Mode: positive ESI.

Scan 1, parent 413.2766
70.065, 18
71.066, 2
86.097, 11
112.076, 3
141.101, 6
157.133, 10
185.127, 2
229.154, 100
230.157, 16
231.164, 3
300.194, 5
Ion C20H37N4O5+, likely [M+H]+ of C20H36N4O5; structure open. Likely class: Polypeptides. RT = 1.3 min.
Annotated peaks: 229.154 C11H21N2O3+ | 157.133 C8H17N2O+ | 141.101 C7H13N2O+ | 86.097 C5H12N+ | 70.065 C4H8N+

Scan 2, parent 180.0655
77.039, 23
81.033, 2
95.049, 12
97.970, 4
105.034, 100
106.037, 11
Composition C9H10NO3+; not identified further. Likely class: Benzene and substituted derivatives. RT = 1.1 min.
Annotated peaks: 105.034 C7H5O+ (loss of C2H5NO2) | 95.049 C6H7O+ (loss of C3H3NO2) | 77.039 C6H5+

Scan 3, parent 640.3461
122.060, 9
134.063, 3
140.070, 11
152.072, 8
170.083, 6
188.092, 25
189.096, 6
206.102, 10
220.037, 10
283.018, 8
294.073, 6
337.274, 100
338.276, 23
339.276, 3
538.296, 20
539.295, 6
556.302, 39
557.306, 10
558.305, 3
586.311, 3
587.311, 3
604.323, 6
Ion C29H55NO12P+, likely [M+H]+ of C29H54NO12P; structure open. Likely class: Glycerophospholipids. RT = 5.6 min.
Chance of each structure for C29H54NO12P [M+H]+: 0.44 CCCCCC=CCC=CCCCCCCCC(=O)OCC(O)COP(=O)(O)OCCNCC1(O)OCC(O)C(O)C1O | 0.27 CCCCCC=CCC=CCCCCCCCC(=O)OC(CO)COP(=O)(O)OCCNCC1(O)OCC(O)C(O)C1O | 0.06 Hexosyl LPE 18:2, CCCCCC=CCC=CCCCCCCCC(=O)OC(CO)COP(=O)(O)OCCNC1OC(CO)C(O)C(O)C1O | 0.23 none of these
Annotated peaks: 604.323 C29H51NO10P+ (loss of 2 H2O) | 556.302 C28H47NO8P+ (loss of CH8O4) | 337.274 C21H37O3+ | 294.073 C10H17NO7P+ | 220.037 C7H11NO5P+ | 206.102 C8H16NO5+ | 188.092 C8H14NO4+ | 140.070 C7H10NO2+ | 122.060 C7H8NO+

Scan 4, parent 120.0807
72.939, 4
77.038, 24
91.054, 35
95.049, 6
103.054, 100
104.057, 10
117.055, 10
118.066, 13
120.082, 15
Composition C8H10N+; not identified further. Possibly formed in the source. RT = 0.7 min.
Annotated peaks: 120.082 C8H10N+ precursor | 103.054 C8H7+ (loss of NH3) | 91.054 C7H7+ (loss of CH3N) | 77.038 C6H5+ (loss of C2H5N)

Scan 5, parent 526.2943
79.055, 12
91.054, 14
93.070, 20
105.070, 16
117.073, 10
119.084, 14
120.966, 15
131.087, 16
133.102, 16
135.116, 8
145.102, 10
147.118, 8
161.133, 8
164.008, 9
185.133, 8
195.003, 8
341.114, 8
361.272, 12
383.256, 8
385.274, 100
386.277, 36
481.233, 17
lysophosphatidylethanolamine; LPE 22:6; C27H44NO7P; [M+H]+. RT = 5.7 min.
Annotated peaks: 481.233 C25H38O7P+ (loss of C2H7N) | 385.274 C25H37O3+ | 383.256 C18H40O6P+ | 341.114 C16H22O6P+ | 161.133 C12H17+ | 105.070 C8H9+ | 93.070 C7H9+ | 91.054 C7H7+ | 79.055 C6H7+

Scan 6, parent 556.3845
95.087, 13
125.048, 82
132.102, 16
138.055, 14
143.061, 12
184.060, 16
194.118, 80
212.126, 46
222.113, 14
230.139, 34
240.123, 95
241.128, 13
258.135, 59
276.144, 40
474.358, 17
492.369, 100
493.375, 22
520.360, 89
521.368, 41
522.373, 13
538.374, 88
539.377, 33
Ion C30H54NO8+, likely [M+H]+ of C30H53NO8; structure open. RT = 6.1 min.
Annotated peaks: 538.374 C30H52NO7+ (loss of H2O) | 492.369 C29H50NO5+ (loss of CH2O2 + H2O) | 474.358 C29H48NO4+ (loss of CH6O4) | 276.144 C12H22NO6+ | 240.123 C12H18NO4+ | 230.139 C11H20NO4+ | 194.118 C11H16NO2+ | 184.060 C8H10NO4+ | 138.055 C7H8NO2+ | 132.102 C6H14NO2+ | 125.048 C6H7NO2+•

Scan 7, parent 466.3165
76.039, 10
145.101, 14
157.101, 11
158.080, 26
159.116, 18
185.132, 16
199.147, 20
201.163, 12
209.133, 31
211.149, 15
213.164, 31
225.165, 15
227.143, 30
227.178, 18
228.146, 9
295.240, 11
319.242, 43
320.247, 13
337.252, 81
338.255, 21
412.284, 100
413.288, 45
Level 2: glycocholic acid | C26H43NO6 | [M+H]+ | CC(CCC(=O)NCC(=O)O)C1CCC2C3C(O)CC4CC(O)CCC4(C)C3CC(O)C12C Regioisomers cannot be ruled out by MS2. Class: Steroids and steroid derivatives. RT = 4.8 min.
Annotated peaks: 412.284 C26H38NO3+ (loss of 3 H2O) | 337.252 C24H33O+ | 319.242 C24H31+ | 227.178 C17H23+ | 227.143 C16H19O+ | 213.164 C16H21+ | 209.133 C16H17+ | 201.163 C15H21+ | 199.147 C15H19+ | 185.132 C14H17+ | 159.116 C12H15+ | 157.101 C12H13+ | 145.101 C11H13+

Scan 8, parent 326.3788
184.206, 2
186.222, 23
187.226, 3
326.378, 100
Didecyl-dimethylammonium, CCCCCCCCCC[N+](C)(C)CCCCCCCCCC or a close isomer (C22H48N, [M]+). Likely class: Organonitrogen compounds. RT = 6.5 min.
Chance of each structure for C22H48N [M]+: 0.96 Didecyl-dimethylammonium, CCCCCCCCCC[N+](C)(C)CCCCCCCCCC | 0.04 none of these
Annotated peaks: 326.378 C22H48N+ precursor | 186.222 C12H28N+ | 184.206 C12H26N+

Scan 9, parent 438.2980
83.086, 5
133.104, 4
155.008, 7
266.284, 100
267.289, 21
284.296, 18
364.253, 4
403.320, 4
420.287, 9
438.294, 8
C21H44NO6P, [M+H]+: LPE O-16:1 or an isomer (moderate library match). The chain is known only by its carbons and double bonds. (ether lysophosphatidylethanolamine). RT = 6.0 min.
Annotated peaks: 438.294 C21H45NO6P+ precursor | 420.287 C21H43NO5P+ (loss of H2O) | 284.296 C18H38NO+ | 266.284 C18H36N+ | 83.086 C6H11+

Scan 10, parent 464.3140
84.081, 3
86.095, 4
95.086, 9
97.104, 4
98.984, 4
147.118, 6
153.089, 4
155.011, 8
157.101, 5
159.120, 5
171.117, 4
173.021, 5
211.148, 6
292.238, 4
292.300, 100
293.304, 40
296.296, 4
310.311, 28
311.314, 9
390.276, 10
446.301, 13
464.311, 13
Lipid LPE O-18:2 (C23H46NO6P, [M+H]+); chains and positions are not fixed. RT = 6.1 min.
Annotated peaks: 464.311 C23H47NO6P+ precursor | 446.301 C23H45NO5P+ (loss of H2O) | 390.276 C20H41NO4P+ (loss of C3H6O2) | 310.311 C20H40NO+ | 292.300 C20H38N+ | 211.148 C16H19+ | 173.021 C3H10O6P+ | 157.101 C12H13+ | 155.011 C3H8O5P+ | 98.984 H4O4P+ | 95.086 C7H11+

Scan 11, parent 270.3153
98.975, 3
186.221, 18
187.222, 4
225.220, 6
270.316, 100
Composition C18H40N+; not identified further. Likely class: Organonitrogen compounds. RT = 6.3 min.
Annotated peaks: 270.316 C18H40N+ precursor | 186.221 C12H28N+ (loss of C6H12)

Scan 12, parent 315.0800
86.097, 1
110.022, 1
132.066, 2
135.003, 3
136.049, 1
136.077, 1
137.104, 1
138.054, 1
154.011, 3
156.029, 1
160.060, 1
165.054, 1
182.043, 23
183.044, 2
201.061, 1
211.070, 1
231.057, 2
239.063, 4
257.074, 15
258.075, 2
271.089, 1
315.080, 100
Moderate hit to EDTA, O=C(O)CN(CCN(CC(=O)O)CC(=O)O)CC(=O)O; C10H16N2O8 as [M+Na]+. The formula is firmer than the structure. Compound class: Organic acids and derivatives > Carboxylic acids and derivatives. RT = 0.6 min.
Annotated peaks: 315.080 C10H16N2NaO8+ precursor | 257.074 C8H14N2NaO6+ (loss of C2H2O2) | 239.063 C8H12N2NaO5+ (loss of C2H4O3) | 182.043 C6H9NNaO4+ | 156.029 C6H6NO4+ | 154.011 C4H5NNaO4+

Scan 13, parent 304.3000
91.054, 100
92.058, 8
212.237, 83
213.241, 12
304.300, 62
Benzododecinium, CCCCCCCCCCCC[N+](C)(C)Cc1ccccc1 or a close isomer (C21H38N, [M]+). Likely class: Benzene and substituted derivatives. RT = 5.8 min.
Chance of each structure for C21H38N [M]+: 0.96 Benzododecinium, CCCCCCCCCCCC[N+](C)(C)Cc1ccccc1 | 0.04 none of these
Annotated peaks: 304.300 C21H38N+ precursor | 212.237 C14H30N+ (loss of C7H8) | 91.054 C7H7+

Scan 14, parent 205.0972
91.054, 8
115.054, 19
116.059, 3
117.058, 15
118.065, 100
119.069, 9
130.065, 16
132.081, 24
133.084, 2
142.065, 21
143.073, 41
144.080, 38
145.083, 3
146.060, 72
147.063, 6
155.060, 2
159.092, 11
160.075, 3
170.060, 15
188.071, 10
[M+H]+ of Tryptophan (C11H12N2O2); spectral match. NC(Cc1c[nH]c2ccccc12)C(=O)O. (Organoheterocyclic compounds > Indoles and derivatives). RT = 0.8 min.
Annotated peaks: 188.071 C11H10NO2+ (loss of NH3) | 170.060 C11H8NO+ (loss of H2O + NH3) | 159.092 C10H11N2+ tryptophan immonium | 146.060 C9H8NO+ (loss of C2H5NO) | 144.080 C10H10N+ (loss of CH3NO2) | 143.073 C10H9N+• | 142.065 C10H8N+ (loss of CH5NO2) | 132.081 C9H10N+ from *Cc1c[nH]c2ccccc12 | 130.065 C9H8N+ indolylmethyl (quinolinium) | 118.065 C8H8N+ from *c1c[nH]c2ccccc12 | 115.054 C9H7+ (loss of C2H6N2O2) | 91.054 C7H7+

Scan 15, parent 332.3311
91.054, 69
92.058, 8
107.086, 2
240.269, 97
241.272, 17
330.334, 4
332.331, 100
Benzyl-dimethyl-tetradecylammonium, CCCCCCCCCCCCCC[N+](C)(C)Cc1ccccc1 or a close isomer (C23H42N, [M]+). Likely class: Benzene and substituted derivatives. RT = 6.2 min.
Chance of each structure for C23H42N [M]+: 0.97 Benzyl-dimethyl-tetradecylammonium, CCCCCCCCCCCCCC[N+](C)(C)Cc1ccccc1 | 0.03 none of these
Annotated peaks: 332.331 C23H42N+ precursor | 240.269 C16H34N+ (loss of C7H8) | 91.054 C7H7+

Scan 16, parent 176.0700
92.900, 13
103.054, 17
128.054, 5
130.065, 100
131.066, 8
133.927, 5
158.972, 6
Ion C10H10NO2+, likely [M+H]+ of C10H9NO2; structure open. Likely class: Indoles and derivatives. RT = 2.8 min.
Chance of each structure for C10H9NO2 [M+H]+: 0.35 Indole-3-acetic acid, O=C(O)Cc1c[nH]c2ccccc12 | 0.65 none of these
Annotated peaks: 130.065 C9H8N+ (loss of CH2O2) | 103.054 C8H7+ (loss of C2H3NO2)

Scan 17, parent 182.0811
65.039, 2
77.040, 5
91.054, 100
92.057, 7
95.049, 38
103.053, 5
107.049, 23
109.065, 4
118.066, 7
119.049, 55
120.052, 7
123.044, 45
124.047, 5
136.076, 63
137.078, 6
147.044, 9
[M+H]+ of Tyrosine (C9H11NO3); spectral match. NC(Cc1ccc(O)cc1)C(=O)O Stereochemistry is not determined. Belongs to Organic acids and derivatives > Carboxylic acids and derivatives. RT = 0.6 min.
Annotated peaks: 147.044 C9H7O2+ (loss of H2O + NH3) | 136.076 C8H10NO+ tyrosine immonium | 123.044 C7H7O2+ (loss of C2H5NO) | 119.049 C8H7O+ (loss of CH5NO2) | 118.066 C8H8N+ (loss of CH2O2 + H2O) | 109.065 C7H9O+ from *Cc1ccc(O)cc1 | 107.049 C7H7O+ hydroxybenzyl | 95.049 C6H7O+ from *c1ccc(O)cc1 | 91.054 C7H7+ benzyl/tropylium | 65.039 C5H5+

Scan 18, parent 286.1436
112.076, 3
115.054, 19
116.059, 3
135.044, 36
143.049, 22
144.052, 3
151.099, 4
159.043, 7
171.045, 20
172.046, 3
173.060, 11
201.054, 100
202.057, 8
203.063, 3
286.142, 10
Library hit: Piperine; C17H19NO3; [M+H]+; O=C(C=CC=Cc1ccc2c(c1)OCO2)N1CCCCC1. (Alkaloids and derivatives). RT = 5.4 min.
Annotated peaks: 286.142 C17H20NO3+ precursor | 201.054 C12H9O3+ from *C(=O)C=CC=Cc1ccc2c(c1)OCO2 | 173.060 C11H9O2+ from *C=CC=Cc1ccc2c(c1)OCO2 | 171.045 C11H7O2+ | 159.043 C10H7O2+ | 143.049 C10H7O+ | 135.044 C8H7O2+ | 115.054 C9H7+ | 112.076 C6H10NO+ from *C(=O)N1CCCCC1

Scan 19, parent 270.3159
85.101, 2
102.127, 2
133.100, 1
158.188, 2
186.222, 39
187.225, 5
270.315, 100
Composition C18H40N+; not identified further. Likely class: Organonitrogen compounds. RT = 7.6 min.
Annotated peaks: 270.315 C18H40N+ precursor | 186.222 C12H28N+ (loss of C6H12) | 102.127 C6H16N+ | 85.101 C6H13+

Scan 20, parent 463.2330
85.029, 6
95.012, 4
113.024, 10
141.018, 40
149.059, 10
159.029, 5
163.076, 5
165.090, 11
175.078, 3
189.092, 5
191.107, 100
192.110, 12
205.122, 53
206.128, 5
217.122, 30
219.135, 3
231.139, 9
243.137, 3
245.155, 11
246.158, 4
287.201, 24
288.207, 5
Composition C25H35O8+; not identified further. RT = 5.2 min.
Annotated peaks: 287.201 C19H27O2+ | 217.122 C14H17O2+ | 205.122 C13H17O2+ | 191.107 C12H15O2+ | 189.092 C12H13O2+ | 165.090 C10H13O2+ | 159.029 C6H7O5+ | 149.059 C9H9O2+ | 141.018 C6H5O4+ | 95.012 C5H3O2+ | 85.029 C4H5O2+

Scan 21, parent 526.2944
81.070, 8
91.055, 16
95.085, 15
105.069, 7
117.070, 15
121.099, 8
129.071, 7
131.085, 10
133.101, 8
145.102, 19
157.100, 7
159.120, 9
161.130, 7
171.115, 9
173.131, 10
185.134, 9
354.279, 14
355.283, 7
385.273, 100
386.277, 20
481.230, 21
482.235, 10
lysophosphatidylethanolamine; LPE 22:6; C27H44NO7P; [M+H]+. The chain is known only by its carbons and double bonds. RT = 5.7 min.
Annotated peaks: 385.273 C25H37O3+ | 355.283 C21H39O4+ | 354.279 C24H36NO+ | 157.100 C12H13+ | 145.102 C11H13+ | 133.101 C10H13+ | 131.085 C10H11+ | 117.070 C9H9+ | 105.069 C8H9+ | 95.085 C7H11+ | 91.055 C7H7+ | 81.070 C6H9+

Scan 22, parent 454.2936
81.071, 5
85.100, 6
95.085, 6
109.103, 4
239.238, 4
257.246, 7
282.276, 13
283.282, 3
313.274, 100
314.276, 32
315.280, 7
Lipid: LPE 16:0 (C21H44NO7P, [M+H]+). The spectrum gives chain length, not branching or attachment site. RT = 5.8 min.
Annotated peaks: 313.274 C19H37O3+ | 95.085 C7H11+

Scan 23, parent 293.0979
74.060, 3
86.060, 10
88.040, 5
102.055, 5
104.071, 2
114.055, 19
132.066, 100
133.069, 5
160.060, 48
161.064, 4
[M+H]+ of EDTA (C10H16N2O8); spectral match. O=C(O)CN(CCN(CC(=O)O)CC(=O)O)CC(=O)O. (Organic acids and derivatives / Carboxylic acids and derivatives). RT = 0.6 min.
Annotated peaks: 160.060 C6H10NO4+ from *CCN(CC(=O)O)CC(=O)O | 132.066 C5H10NO3+ | 114.055 C5H8NO2+ | 104.071 C4H10NO2+ | 102.055 C4H8NO2+ | 88.040 C3H6NO2+ | 86.060 C4H8NO+ | 74.060 C3H8NO+

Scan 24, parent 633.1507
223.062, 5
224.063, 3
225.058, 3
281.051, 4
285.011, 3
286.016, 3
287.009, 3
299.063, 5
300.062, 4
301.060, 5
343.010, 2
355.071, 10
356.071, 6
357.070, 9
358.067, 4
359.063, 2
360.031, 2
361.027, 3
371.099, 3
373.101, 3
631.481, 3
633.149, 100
Unknown. RT = 7.7 min

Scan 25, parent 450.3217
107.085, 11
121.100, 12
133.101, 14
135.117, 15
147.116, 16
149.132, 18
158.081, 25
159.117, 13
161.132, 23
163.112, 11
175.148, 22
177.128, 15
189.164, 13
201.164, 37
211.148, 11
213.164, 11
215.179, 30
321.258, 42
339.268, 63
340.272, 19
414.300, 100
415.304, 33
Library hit: Glycoursodeoxycholic acid; C26H43NO5; [M+H]+; CC(CCC(O)=NCC(=O)O)C1CCC2C3C(O)CC4CC(O)CCC4(C)C3CCC12C. Ambiguous: glycodeoxycholic acid (CC(CCC(=O)NCC(=O)O)C1CCC2C3CCC4CC(O)CCC4(C)C3CC(O)C12C) fits too. (Lipids and lipid-like molecules / Steroids and steroid derivatives). RT = 5.1 min.
Annotated peaks: 414.300 C26H40NO3+ (loss of 2 H2O) | 339.268 C24H35O+ | 321.258 C24H33+ | 215.179 C16H23+ | 213.164 C16H21+ | 211.148 C16H19+ | 201.164 C15H21+ | 189.164 C14H21+ | 177.128 C12H17O+ | 175.148 C13H19+ | 163.112 C11H15O+ | 161.132 C12H17+ | 159.117 C12H15+ | 158.081 C7H12NO3+ | 149.132 C11H17+ | 147.116 C11H15+ | 135.117 C10H15+ | 133.101 C10H13+ | 121.100 C9H13+ | 107.085 C8H11+

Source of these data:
Source: Homo sapiens
Instrument: maXis
Material: blood plasma
Title: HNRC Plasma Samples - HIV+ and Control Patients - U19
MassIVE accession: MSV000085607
